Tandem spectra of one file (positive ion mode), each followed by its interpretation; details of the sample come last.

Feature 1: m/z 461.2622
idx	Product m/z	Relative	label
1	70.0652	57	C4H8N+
2	86.0971	716	C5H12N+
3	87.0996	102
4	116.0697	82
5	120.0830	96
6	128.1070	60	C7H14NO+
7	129.1023	59	C6H13N2O+
8	136.0783	52
9	139.0394	72	C7H7O3+
10	143.1206	88
11	145.0509	51
12	147.0734	55
13	148.0612	145	C5H10NO4+
14	155.1132	50
15	157.1384	55
16	173.1295	1000	C8H17N2O2+
17	174.1349	76
18	177.0565	104
19	183.1104	69	C4H15N4O4+
20	185.1665	140	C10H21N2O+
21	187.1441	120	C9H19N2O2+
22	197.1292	101	C10H17N2O2+
23	201.1242	324	C9H17N2O3+
24	202.1083	52	C9H16NO4+
25	205.0983	52	C11H13N2O2+
26	207.0867	68	C8H15O6+
27	207.1111	61
28	213.1253	105	C10H17N2O3+
29	213.1650	55	C16H21+
30	214.1249	83
31	229.1109	59
32	235.0870	64	C15H11N2O+
33	247.1266	94
34	261.1437	234
35	262.1512	66
36	293.0843	92
-> Ion C20H37N4O8+, likely [M+H]+ of C20H36N4O8; structure open. (p = 0.96). RT = 196 s

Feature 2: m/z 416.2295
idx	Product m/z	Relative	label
1	84.0814	51	C5H10N+
2	86.0971	49	C5H12N+
3	99.0449	67	C5H7O2+
4	102.0914	86	C5H12NO+
5	110.0745	36
6	115.0394	49	C5H7O3+
7	120.0822	71	C8H10N+
8	123.1176	303	C9H15+
9	129.1047	51
10	143.1181	35
11	145.0502	271	C6H9O4+
12	159.0657	175	C7H11O4+
13	169.1362	96
14	173.1300	85
15	176.0921	34
16	183.1515	31
17	197.1283	35
18	201.1228	52
19	202.1080	1000	C9H16NO4+
20	203.1116	47
21	216.1238	624	C10H18NO4+
22	217.1298	136
23	228.1227	35
24	242.1418	35
25	272.1589	75
26	361.2895	34
27	416.2289	215	precursor
-> Ion C20H34NO8+, likely [M+H]+ of C20H33NO8; structure open. (p = 0.90). RT = 207 s.
Candidates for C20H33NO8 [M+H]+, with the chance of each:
- COC(=O)CCC(=O)OC1CC(C)(C)N(CCOC(=O)CCC(=O)O)C(C)(C)C1 (in silico), p=0.21
- not listed, p=0.79

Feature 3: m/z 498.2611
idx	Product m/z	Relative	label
1	86.0974	40
2	110.0719	31
3	120.0839	42
4	136.0806	33
5	145.0294	211	C9H5O2+
6	149.0624	51
7	155.0806	31
8	157.1088	97
9	177.0556	1000	C10H9O3+
10	178.0593	129
11	183.1507	35
12	213.1289	33
13	233.1276	34
14	234.1128	300	C13H16NO3+
15	235.1163	41
16	248.1284	89	C14H18NO3+
17	293.0889	35
18	305.1878	57	C17H25N2O3+
19	322.2146	422	C17H28N3O3+
20	323.2155	109
21	325.1092	101	C19H17O5+
22	351.0846	41
23	481.2348	171	C27H33N2O6+ (NH3 lost)
24	482.2413	87
25	498.2612	272	precursor
-> Ion formula C27H36N3O6+; adduct and structure open. Class: Cinnamic acids and derivatives. (p = 1.00). RT = 241 s

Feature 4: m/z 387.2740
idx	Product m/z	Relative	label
1	178.1216	178	C9H17NNaO+
2	205.1319	1000	C10H18N2NaO+
3	206.1353	100
-> Ion formula C20H36N4NaO2+; adduct and structure open. (p = 0.98). RT = 248 s

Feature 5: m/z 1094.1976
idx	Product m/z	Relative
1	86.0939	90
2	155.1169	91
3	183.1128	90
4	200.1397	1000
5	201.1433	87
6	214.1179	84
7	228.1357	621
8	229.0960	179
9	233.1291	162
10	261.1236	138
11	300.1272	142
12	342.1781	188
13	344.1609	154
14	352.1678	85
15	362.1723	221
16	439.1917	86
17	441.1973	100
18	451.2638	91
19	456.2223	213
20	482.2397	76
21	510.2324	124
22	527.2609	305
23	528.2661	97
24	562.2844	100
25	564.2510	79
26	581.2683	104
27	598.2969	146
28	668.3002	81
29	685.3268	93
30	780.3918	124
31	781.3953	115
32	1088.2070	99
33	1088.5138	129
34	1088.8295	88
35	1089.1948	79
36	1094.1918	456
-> Not annotated. RT = 258 s

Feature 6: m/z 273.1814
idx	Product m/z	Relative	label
1	83.0615	54	C4H7N2+
2	84.0457	161	C4H6NO+
3	102.0532	30
4	129.0667	65	C5H9N2O2+
5	130.0500	1000	C5H8NO3+ (*C(CCC(N)=O)C(=O)O)
6	131.0541	72
7	144.1392	66	C8H18NO+ (*NC(=O)CCCCCCC)
8	147.0770	109	C5H11N2O3+ (*NC(CCC(N)=O)C(=O)O)
9	182.0949	45
-> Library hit: CCCCCCCC(=O)NC(CCC(N)=O)C(=O)O; C13H24N2O4; [M+H]+. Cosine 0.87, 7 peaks. RT = 267 s

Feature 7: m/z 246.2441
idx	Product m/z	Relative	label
1	70.0669	49
2	88.0767	46
3	103.0560	28
4	106.0869	52
5	170.0987	46
6	184.2066	47	C12H26N+ (C2H6O2 lost)
7	202.2191	29
8	228.2325	166	C14H30NO+ (H2O lost)
9	246.2437	1000	precursor
-> Ion formula C14H32NO2+; adduct and structure open. (p = 1.00). RT = 303 s

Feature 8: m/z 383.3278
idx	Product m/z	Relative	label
1	72.0825	174
2	79.0569	43
3	91.0543	64	C7H7+
4	93.0715	48
5	95.0859	100	C7H11+
6	105.0697	76	C8H9+
7	119.0828	128	C4H11N2O2+
8	121.1038	68
9	126.0920	66	C7H12NO+
10	131.0876	52
11	133.1028	72	C10H13+
12	137.0981	67
13	138.1308	45
14	139.1122	59	C9H15O+
15	147.0818	76	C10H11O+
16	147.1172	65	C11H15+
17	149.0952	46
18	149.1346	61
19	157.1018	88	C12H13+
20	159.1145	54	C7H15N2O2+
21	175.1496	142	C13H19+
22	176.1502	52
23	185.1344	42	C14H17+
24	217.1968	70
25	241.1982	71
26	246.2211	41
27	259.2072	64
28	276.2320	48
29	330.2793	1000	C22H36NO+ (2 H2O + NH3 lost)
30	331.2814	189
31	332.2849	54
32	347.3074	555	C22H39N2O+ (2 H2O lost)
33	348.2926	573	C22H38NO2+ (H2O + NH3 lost)
34	349.2939	150
35	365.3186	450	C22H41N2O2+ (H2O lost)
36	366.3181	138
-> Ion C22H43N2O3+, likely [M+H]+ of C22H42N2O3; structure open. (p = 0.96). RT = 306 s

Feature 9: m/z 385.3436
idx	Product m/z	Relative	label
1	72.0821	252	C4H10N+
2	89.1084	49	C4H13N2+
3	93.0708	46	C7H9+
4	95.0849	80
5	109.1003	61
6	121.1012	64	C9H13+
7	123.1194	36
8	133.1036	33
9	135.1181	62	C10H15+
10	138.1297	35
11	149.1313	40
12	155.1047	32
13	173.1209	39
14	210.1856	86	C13H24NO+
15	213.0820	34
16	226.1814	189	C13H24NO2+
17	227.1891	64
18	227.2179	40
19	238.1830	36
20	243.2082	92	C13H27N2O2+
21	256.1886	41
22	261.2266	46
23	279.2354	92
24	332.2953	245	C22H38NO+ (2 H2O + NH3 lost)
25	333.2977	53
26	349.3228	180	C22H41N2O+ (2 H2O lost)
27	350.2502	45
28	350.3065	1000	C22H40NO2+ (H2O + NH3 lost)
29	351.3095	247
30	352.3143	42
31	367.3329	521	C22H43N2O2+ (H2O lost)
32	368.3210	448
33	369.3214	115
34	385.3427	767	precursor
-> Ion C22H45N2O3+, likely [M+H]+ of C22H44N2O3; structure open. (p = 0.98). RT = 315 s

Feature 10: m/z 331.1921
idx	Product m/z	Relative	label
1	105.0346	328	C7H5O+
2	121.0672	61
3	130.9987	59
4	131.0850	92
5	135.1177	62	C10H15+
6	145.0661	89	C10H9O+
7	145.1066	76
8	149.0195	61
9	149.0602	1000	C9H9O2+
10	149.1305	190
11	150.0640	172
12	153.0545	76	C8H9O3+
13	158.1084	79
14	159.0824	216
15	159.1192	66
16	166.0537	74
17	173.1334	202	C13H17+
18	177.0533	97
19	195.0692	68
20	197.1405	79
21	199.0790	55
22	201.0970	71
23	201.1285	651	C14H17O+
24	202.1069	68
25	202.1313	61
26	208.0978	141
27	215.1077	68	C14H15O2+
28	215.1447	57	C15H19O+
29	219.1416	58
30	225.1280	157	C16H17O+
31	237.1454	66
32	253.1219	144
33	271.1337	58	C17H19O3+ (C3H8O lost)
34	295.1712	218	C20H23O2+ (2 H2O lost)
35	313.1819	231	C20H25O3+ (H2O lost)
-> Ion formula C20H27O4+; adduct and structure open. (p = 0.99). RT = 400 s

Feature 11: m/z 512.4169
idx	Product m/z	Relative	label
1	89.0604	361	C4H9O2+
2	133.0870	1000	C6H13O3+
3	134.0899	95
4	177.1138	465	C8H17O4+
5	239.1466	85
6	283.1770	99	C12H27O7+
7	327.2015	713	C14H31O8+
8	328.2103	88
9	510.5853	72
-> Ion C26H58NO8+, likely [M+NH4]+ of C26H54O8; structure open. (p = 0.94). RT = 466 s.
Candidates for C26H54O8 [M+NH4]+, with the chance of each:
- Dodecylheptaglycol, CCCCCCCCCCCCOCCOCCOCCOCCOCCOCCOCCO, p=0.38
- CCCCCCCCCCC(C)OCCOCCOCCOCCOCCOCCOCCO (in silico), p=0.04
- CCCCCCCC(CCCC)OCCOCCOCCOCCOCCOCCOCCO, p=0.04
- not listed, p=0.54

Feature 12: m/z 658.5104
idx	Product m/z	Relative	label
1	89.0608	360	C4H9O2+
2	90.0634	32
3	133.0867	1000	C6H13O3+
4	134.0891	68
5	177.1131	359	C8H17O4+
6	178.1188	39
7	221.1379	58
8	239.1511	52	C10H23O6+
9	283.1757	38
10	309.1895	41
11	371.2274	40	C16H35O9+
12	415.2421	66
13	459.2802	516	C20H43O11+
14	460.2818	177
15	658.5110	171	precursor
-> Ion C33H72NO11+, likely [M+NH4]+ of C33H68O11; structure open. (p = 0.91). RT = 485 s.
Candidates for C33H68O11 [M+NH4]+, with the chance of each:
- CCCCCCCCCCCC(C)OCCOCCOCCOCCOCCOCCOCCOCCOCCOCCO, p=0.13
- C13-Alcohol-10-ethoxylate, CCCCCCCCCCCCCOCCOCCOCCOCCOCCOCCOCCOCCOCCOCCO, p=0.11
- not listed, p=0.76

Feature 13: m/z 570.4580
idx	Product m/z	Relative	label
1	89.0597	494	C4H9O2+
2	133.0865	1000	C6H13O3+
3	177.1121	450	C8H17O4+
4	239.1491	93	C10H23O6+
5	327.2006	128
6	371.2289	745	C16H35O9+
7	372.2308	124
-> Ion C29H64NO9+, likely [M+NH4]+ of C29H60O9; structure open. (p = 0.94). RT = 489 s.
Candidates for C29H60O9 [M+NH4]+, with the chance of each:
- CCCCCCCCCCCC(C)OCCOCCOCCOCCOCCOCCOCCOCCO, p=0.26
- CCCCCCCCCCCCCOCCOCCOCCOCCOCCOCCOCCOCCO, p=0.14
- CCCCCCCCCCC(CC)OCCOCCOCCOCCOCCOCCOCCOCCO (in silico), p=0.04
- CCCCCCC(CCCCCC)OCCOCCOCCOCCOCCOCCOCCOCCO (in silico), p=0.03
- not listed, p=0.53

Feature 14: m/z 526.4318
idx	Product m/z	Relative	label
1	89.0609	315
2	90.0644	37
3	133.0863	1000
4	134.0904	82
5	177.1127	268
6	178.1209	46
7	221.1451	48
8	239.1500	94	C10H23O6+
9	283.1748	64
10	327.2032	446	C14H31O8+
11	328.2048	54
12	523.6006	192
13	524.5950	64
-> Ion C27H60NO8+, likely [M+NH4]+ of C27H56O8; structure open. (p = 0.96). RT = 489 s.
Candidates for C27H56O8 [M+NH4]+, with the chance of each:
- CCCCCCCCCCCCCOCCOCCOCCOCCOCCOCCOCCO, p=0.19
- CCCCCCCCCCCC(C)OCCOCCOCCOCCOCCOCCOCCO (in silico), p=0.10
- not listed, p=0.71

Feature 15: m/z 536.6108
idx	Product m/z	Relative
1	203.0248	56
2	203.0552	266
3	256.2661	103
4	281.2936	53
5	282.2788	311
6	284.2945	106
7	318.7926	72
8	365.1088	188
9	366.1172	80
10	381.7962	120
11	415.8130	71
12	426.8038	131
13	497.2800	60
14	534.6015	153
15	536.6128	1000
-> No annotation. RT = 622 s

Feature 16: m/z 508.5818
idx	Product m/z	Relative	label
1	203.0514	13
2	254.2854	25	C17H36N+
3	256.3019	8	C17H38N+
4	258.2773	11
5	282.3161	32	C19H40N+
6	286.3105	13
7	426.7960	8
8	492.5552	23	C34H70N+ (CH4 lost)
9	506.5644	10
10	508.5829	1000	precursor
-> Ion formula C35H74N+; adduct and structure open. (p = 0.92). RT = 647 s.
Candidates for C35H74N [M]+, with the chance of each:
- dimethyl-octadecyl-pentadecylazanium, CCCCCCCCCCCCCCCCCC[N+](C)(C)CCCCCCCCCCCCCCC, p=0.09
- heptadecyl-hexadecyl-dimethylazanium, CCCCCCCCCCCCCCCCC[N+](C)(C)CCCCCCCCCCCCCCCC, p=0.04
- not listed, p=0.87

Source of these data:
Source given for the study: food metagenome
MS platform: maXis
Sample metadata: method: C18 RP-UHPLC, positive mode, Bruker maXis Impact; material: alpirsbacher beer (5.2% alc/vol); beverage category: beer; extract: ethanol extraction
Data set: GFOP beverage
Repository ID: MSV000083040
